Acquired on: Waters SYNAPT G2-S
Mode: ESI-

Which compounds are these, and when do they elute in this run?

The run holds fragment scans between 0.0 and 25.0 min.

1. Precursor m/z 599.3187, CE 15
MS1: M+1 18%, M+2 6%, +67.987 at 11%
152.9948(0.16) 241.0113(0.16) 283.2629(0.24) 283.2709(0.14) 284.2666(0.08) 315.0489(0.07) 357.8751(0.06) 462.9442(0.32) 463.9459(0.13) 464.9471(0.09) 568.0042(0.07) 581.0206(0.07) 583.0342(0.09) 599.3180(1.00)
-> Fragments are those of a lysophosphatidylinositol. Mass fits LPI 18:0, C27H53O12P, as [M-H]-. Observed at 10.2 min.

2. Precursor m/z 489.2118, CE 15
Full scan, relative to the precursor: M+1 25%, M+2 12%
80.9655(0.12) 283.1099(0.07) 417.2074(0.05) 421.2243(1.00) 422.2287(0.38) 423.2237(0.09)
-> C21H38NaO9S-; most likely C20H38O7S as [M-H+HCOONa]-. No structure assigned. Class: Fatty Acyls. This ion alone may not settle the call. Observed at 15.4 min.

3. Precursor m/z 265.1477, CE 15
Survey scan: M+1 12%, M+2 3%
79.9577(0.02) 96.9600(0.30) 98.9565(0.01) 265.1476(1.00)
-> Dodecyl sulfate, CCCCCCCCCCCCOS(=O)(=O)O or a close isomer (C12H26O4S, [M-H]-). Class: Organic sulfuric acids and derivatives. Observed at 14.0 min.
Structure candidates for C12H26O4S [M-H]-, most likely first: Dodecyl sulfate, CCCCCCCCCCCCOS(=O)(=O)O 0.91; not listed 0.09

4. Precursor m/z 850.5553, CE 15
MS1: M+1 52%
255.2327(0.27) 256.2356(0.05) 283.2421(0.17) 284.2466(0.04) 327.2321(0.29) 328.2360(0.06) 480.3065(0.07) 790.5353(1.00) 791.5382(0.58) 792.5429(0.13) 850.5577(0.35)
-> Fragments: 790.5353 C45H77NO8P-, 327.2321 C22H31O2-, 255.2327 C16H31O2-. Level 3: PC 16:0_22:6 | C46H80NO8P | [M+HCOO]-. Observed at 13.8 min.

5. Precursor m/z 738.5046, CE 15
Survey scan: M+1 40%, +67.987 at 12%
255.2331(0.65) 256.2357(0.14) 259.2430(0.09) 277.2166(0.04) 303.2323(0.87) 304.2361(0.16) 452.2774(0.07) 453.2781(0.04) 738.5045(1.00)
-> Lipid: PE 16:0_20:4 (C41H74NO8P, [M-H]-). Double-bond positions are not determined. Observed at 14.5 min.

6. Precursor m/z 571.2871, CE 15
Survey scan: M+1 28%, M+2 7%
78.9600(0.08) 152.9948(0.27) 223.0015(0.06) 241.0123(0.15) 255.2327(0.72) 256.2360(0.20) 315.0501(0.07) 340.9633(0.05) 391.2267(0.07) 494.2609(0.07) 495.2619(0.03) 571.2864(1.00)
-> Fragments are those of a lysophosphatidylinositol. Mass fits LPI 16:0, C25H49O12P, as [M-H]-. Branching and the place of the chain on the backbone are not determined. Observed at 11.4 min.

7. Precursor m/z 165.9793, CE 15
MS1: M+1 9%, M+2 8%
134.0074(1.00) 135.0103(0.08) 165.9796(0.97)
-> Best structure, with high confidence: 2-Mercaptobenzothiazole, Sc1nc2ccccc2s1 (C7H5NS2, [M-H]-). Class: Benzothiazoles. Observed at 10.7 min.
Structure candidates for C7H5NS2 [M-H]-, most likely first: 2-Mercaptobenzothiazole, Sc1nc2ccccc2s1 0.90; not listed 0.10

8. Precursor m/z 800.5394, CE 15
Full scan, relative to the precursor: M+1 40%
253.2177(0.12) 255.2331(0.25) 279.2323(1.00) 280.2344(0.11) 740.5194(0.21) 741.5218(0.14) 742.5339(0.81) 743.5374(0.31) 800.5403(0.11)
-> Fragments: 279.2323 C18H31O2-, 255.2331 C16H31O2-. Fragments are those of a phosphatidylcholine. Mass fits PC 16:1_18:2, C42H78NO8P, as [M+HCOO]-. Chain lengths come from the fragments; sn-positions and double-bond positions are open. Observed at 13.4 min.

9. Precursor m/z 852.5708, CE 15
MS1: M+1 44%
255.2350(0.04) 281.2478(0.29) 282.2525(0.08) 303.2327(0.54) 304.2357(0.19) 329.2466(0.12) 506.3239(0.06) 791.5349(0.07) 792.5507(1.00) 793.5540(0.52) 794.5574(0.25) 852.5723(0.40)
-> Fragments are those of a phosphatidylcholine. Mass fits PC 18:1_20:4, C46H82NO8P, as [M+HCOO]-. Observed at 15.1 min.

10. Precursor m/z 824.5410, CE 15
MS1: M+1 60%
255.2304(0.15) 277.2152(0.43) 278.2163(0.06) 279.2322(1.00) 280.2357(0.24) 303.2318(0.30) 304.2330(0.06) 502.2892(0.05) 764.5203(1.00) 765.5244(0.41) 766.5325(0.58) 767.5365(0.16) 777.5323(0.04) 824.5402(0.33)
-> Fragments: 764.5203 C43H75NO8P-, 303.2318 C20H31O2-, 279.2322 C18H31O2-. Level 3: PC 18:2_18:3 | C44H78NO8P | [M+HCOO]-. Observed at 14.7 min.

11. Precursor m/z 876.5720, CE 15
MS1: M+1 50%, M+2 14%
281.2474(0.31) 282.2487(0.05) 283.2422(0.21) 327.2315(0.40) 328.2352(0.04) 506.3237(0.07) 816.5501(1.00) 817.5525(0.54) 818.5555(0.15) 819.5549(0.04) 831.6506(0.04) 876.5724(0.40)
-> [M+HCOO]- of PC 18:1_22:6, C48H82NO8P (rule-based lipid annotation). Chain lengths come from the fragments; sn-positions and double-bond positions are open. Observed at 14.1 min.

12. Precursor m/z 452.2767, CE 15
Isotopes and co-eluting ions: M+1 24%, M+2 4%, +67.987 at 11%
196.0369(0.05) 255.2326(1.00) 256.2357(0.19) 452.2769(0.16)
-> Assigned ions: 255.2326 C16H31O2-, 196.0369 C5H11NO5P-. lysophosphatidylethanolamine; LPE 16:0; C21H44NO7P; [M-H]-. Branching and the place of the chain on the backbone are not determined. Observed at 12.9 min.

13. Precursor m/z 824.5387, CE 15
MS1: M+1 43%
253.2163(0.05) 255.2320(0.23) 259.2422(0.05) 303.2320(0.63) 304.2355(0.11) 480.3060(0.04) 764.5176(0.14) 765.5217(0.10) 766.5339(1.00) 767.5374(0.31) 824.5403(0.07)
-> PC 16:1_20:4, C44H78NO8P, [M+HCOO]-; phosphatidylcholine by its class-specific fragments. Chain lengths come from the fragments; sn-positions and double-bond positions are open. Observed at 15.1 min.

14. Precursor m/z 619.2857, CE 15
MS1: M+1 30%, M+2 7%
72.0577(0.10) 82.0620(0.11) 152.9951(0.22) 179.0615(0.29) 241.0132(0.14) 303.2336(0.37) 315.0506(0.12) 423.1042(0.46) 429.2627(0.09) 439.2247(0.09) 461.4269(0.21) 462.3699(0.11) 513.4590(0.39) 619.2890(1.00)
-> Level 3: LPI 20:4 | C29H49O12P | [M-H]-. The chain is known only by its carbons and double bonds. Observed at 0.9 min.

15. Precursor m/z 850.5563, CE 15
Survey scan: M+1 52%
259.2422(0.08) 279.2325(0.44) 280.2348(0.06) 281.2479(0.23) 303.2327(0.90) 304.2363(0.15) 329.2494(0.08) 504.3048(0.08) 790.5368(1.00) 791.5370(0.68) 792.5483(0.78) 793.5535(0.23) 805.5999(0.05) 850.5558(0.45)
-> Fragments: 790.5368 C45H77NO8P-, 329.2494 C22H33O2-, 303.2327 C20H31O2-, 281.2479 C18H33O2-, 279.2325 C18H31O2-, 259.2422 C19H31-. Fragments are those of a phosphatidylcholine. Mass fits PC 18:2_20:4, C46H80NO8P, as [M+HCOO]-. Double-bond positions are not determined. Observed at 15.3 min.

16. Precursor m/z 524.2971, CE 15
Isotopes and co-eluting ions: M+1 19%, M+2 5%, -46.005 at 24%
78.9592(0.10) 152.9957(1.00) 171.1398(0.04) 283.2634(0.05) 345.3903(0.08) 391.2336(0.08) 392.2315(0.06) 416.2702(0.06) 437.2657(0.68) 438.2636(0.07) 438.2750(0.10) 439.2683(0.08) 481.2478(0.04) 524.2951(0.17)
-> The ion is C24H47NO9P-. Observed at 12.9 min.

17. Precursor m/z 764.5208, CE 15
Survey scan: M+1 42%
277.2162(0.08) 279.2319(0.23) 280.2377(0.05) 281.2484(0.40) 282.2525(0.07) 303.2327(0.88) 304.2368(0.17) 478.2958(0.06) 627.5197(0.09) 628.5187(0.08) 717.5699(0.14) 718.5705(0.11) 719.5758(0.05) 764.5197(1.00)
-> Assigned ions: 303.2327 C20H31O2-, 281.2484 C18H33O2-, 279.2319 C18H31O2-, 277.2162 C18H29O2-. [M-H]- of PE 38:5, C43H76NO8P. Observed at 14.7 min.

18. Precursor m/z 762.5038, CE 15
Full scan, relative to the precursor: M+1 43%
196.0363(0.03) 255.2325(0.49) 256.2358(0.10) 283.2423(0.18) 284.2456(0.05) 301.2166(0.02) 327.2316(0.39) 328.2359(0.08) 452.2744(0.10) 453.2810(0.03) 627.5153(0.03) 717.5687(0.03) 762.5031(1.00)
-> Head-group and chain ions give phosphatidylethanolamine: PE 16:0_22:6, C43H74NO8P, [M-H]-. Observed at 13.4 min.

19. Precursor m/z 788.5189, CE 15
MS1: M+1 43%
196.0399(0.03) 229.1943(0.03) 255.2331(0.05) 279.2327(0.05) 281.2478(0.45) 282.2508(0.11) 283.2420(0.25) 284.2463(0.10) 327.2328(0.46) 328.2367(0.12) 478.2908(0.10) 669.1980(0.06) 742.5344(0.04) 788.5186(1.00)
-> Fragment formulas: 327.2328 C22H31O2-, 283.2420 C21H31-, 281.2478 C18H33O2-, 279.2327 C18H31O2-, 255.2331 C16H31O2-. C45H75NO8P-; most likely C45H76NO8P as [M-H]-. No structure assigned. Observed at 13.5 min.

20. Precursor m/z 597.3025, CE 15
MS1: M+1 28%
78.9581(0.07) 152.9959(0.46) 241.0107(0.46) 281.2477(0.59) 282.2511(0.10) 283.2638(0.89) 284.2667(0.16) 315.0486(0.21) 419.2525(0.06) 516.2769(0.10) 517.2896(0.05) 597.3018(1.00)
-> Assigned ions: 283.2638 C18H35O2-, 281.2477 C18H33O2-. lysophosphatidylinositol; LPI 18:1; C27H51O12P; [M-H]-. Observed at 11.8 min.

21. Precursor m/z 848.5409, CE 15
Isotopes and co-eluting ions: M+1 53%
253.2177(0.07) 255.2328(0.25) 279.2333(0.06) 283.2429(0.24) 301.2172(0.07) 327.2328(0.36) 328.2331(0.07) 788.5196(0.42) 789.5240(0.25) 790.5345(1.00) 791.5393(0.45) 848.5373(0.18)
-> Fragments are those of a phosphatidylcholine. Mass fits PC 38:7, C46H78NO8P, as [M+HCOO]-. Only the total of carbons and double bonds is known. Observed at 14.4 min.

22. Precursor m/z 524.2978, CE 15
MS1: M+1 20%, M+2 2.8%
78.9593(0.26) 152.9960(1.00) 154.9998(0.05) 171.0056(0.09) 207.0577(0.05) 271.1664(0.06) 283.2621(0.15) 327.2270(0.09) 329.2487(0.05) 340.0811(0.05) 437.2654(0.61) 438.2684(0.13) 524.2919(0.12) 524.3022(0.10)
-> Main product ions: 437.2654 C21H42O7P-, 152.9960 C3H6O5P-, 78.9593 O3P-. [M-H]- of LPS 18:0, C24H48NO9P. Observed at 12.3 min.

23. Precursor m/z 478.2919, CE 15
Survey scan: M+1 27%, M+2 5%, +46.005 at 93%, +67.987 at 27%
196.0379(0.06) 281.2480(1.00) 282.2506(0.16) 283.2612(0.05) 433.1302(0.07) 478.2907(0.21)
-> Lipid: LPE 18:1 (C23H46NO7P, [M-H]-). Double-bond position and branching are not determined. Observed at 13.0 min.
